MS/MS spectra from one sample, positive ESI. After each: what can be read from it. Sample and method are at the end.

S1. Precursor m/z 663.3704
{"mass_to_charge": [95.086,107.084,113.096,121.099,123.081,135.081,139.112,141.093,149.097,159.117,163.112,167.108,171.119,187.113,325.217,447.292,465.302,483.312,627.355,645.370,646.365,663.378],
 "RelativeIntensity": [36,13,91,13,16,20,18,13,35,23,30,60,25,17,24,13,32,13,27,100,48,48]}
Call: Ion formula C36H55O11+; adduct and structure open. Class: Steroids and steroid derivatives. RT = 2.5 min

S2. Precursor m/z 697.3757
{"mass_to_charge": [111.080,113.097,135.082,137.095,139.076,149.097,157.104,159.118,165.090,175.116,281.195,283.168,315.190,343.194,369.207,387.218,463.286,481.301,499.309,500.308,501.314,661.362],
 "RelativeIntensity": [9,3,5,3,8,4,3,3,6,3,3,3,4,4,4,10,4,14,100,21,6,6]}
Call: Ion C36H57O13+, likely [M+H]+ of C36H56O13; structure open. RT = 2.6 min

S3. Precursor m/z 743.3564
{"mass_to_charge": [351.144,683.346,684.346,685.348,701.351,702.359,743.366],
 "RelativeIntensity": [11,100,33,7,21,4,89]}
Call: Ion C38H56NaO13+, likely [M+Na]+ of C38H56O13; structure open. RT = 2.8 min.
Chance of each structure for C38H56O13 [M+Na]+: Cucurbitacin B 2-O-beta-D-glucoside, CC(=O)OC(C)(C)C=CC(=O)C(C)(O)C1C(O)CC2(C)C3CC=C4C(CC(OC5OC(CO)C(O)C(O)C5O)C(=O)C4(C)C)C3(C)C(=O)CC12C, p=0.15; CC(=O)OC(C)(C)C=CC(=O)C(C)(O)C1C(OC2OC(CO)C(O)C(O)C2O)CC2(C)C3CC=C4C(CC(O)C(=O)C4(C)C)C3(C)C(=O)CC12C, p=0.04; not listed, p=0.81

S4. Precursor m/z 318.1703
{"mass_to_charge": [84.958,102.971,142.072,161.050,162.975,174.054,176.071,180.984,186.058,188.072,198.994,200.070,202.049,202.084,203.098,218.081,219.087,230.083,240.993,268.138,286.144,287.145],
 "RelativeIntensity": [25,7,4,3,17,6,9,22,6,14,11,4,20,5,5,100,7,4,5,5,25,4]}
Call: Ion formula C18H24NO4+; adduct and structure open. RT = 3.3 min

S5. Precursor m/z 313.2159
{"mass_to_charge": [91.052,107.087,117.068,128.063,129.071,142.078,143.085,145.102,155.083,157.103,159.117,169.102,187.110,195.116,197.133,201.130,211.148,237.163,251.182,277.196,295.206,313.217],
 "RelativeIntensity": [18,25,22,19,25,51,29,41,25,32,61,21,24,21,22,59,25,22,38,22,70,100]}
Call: Ion formula C21H29O2+; adduct and structure open. RT = 3.6 min.
Chance of each structure: CC(=O)C1(O)CCC2C3C(O)CC4=CC(O)CCC4(C)C3CCC21C as [M+H-2H2O]+, p=0.16; CC(=O)C1(O)CCC2C3=CC=C4CC(O)CCC4(C)C3CCC21C as [M+H-H2O]+, p=0.04; not listed, p=0.80

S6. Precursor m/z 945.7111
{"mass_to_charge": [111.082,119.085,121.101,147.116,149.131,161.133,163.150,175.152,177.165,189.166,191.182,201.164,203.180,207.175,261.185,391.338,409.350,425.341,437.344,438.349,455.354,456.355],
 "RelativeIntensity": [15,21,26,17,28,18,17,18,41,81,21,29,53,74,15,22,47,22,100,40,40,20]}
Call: Ion formula C60H97O8+; adduct and structure open. RT = 4.0 min.
Chance of each structure for C30H48O4 [2M+H]+: Hederagenin, CC1(C)CCC2(C(=O)O)CCC3(C)C(=CCC4C5(C)CCC(O)C(C)(CO)C5CCC43C)C2C1, p=0.28; 24-hydroxyursolic acid, CC1CCC2(C(=O)O)CCC3(C)C(=CCC4C5(C)CCC(O)C(C)(CO)C5CCC43C)C2C1C, p=0.14; azukisapogenol, CC1(C(=O)O)CCC2(C)CCC3(C)C(=CCC4C5(C)CCC(O)C(C)(CO)C5CCC43C)C2C1, p=0.04; not listed, p=0.54

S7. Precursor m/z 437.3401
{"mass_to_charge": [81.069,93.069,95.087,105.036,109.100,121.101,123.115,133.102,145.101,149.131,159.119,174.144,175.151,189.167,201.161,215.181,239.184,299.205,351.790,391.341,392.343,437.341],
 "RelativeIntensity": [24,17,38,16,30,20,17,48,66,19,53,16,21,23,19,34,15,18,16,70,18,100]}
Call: Ion formula C30H45O2+; adduct and structure open. Class: Prenol lipids. RT = 4.0 min

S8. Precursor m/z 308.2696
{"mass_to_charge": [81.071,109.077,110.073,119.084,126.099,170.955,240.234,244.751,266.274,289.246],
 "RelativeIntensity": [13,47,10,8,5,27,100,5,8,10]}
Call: Ion C18H34N3O+, likely [M+H]+ of C18H33N3O; structure open. RT = 4.0 min.
Chance of each structure for C18H33N3O [M+H]+: CCCCCCCCCCCC(=O)NCCCn1cccn1 (in silico), p=0.15; N-(3-imidazol-1-ylpropyl)dodecanamide, CCCCCCCCCCCC(=O)NCCCn1ccnc1, p=0.03; not listed, p=0.82

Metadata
MS platform: Maxis II HD Bruker q-TOF
Study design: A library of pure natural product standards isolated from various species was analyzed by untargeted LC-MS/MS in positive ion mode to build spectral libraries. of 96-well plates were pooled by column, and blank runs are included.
Run type: standard
Title: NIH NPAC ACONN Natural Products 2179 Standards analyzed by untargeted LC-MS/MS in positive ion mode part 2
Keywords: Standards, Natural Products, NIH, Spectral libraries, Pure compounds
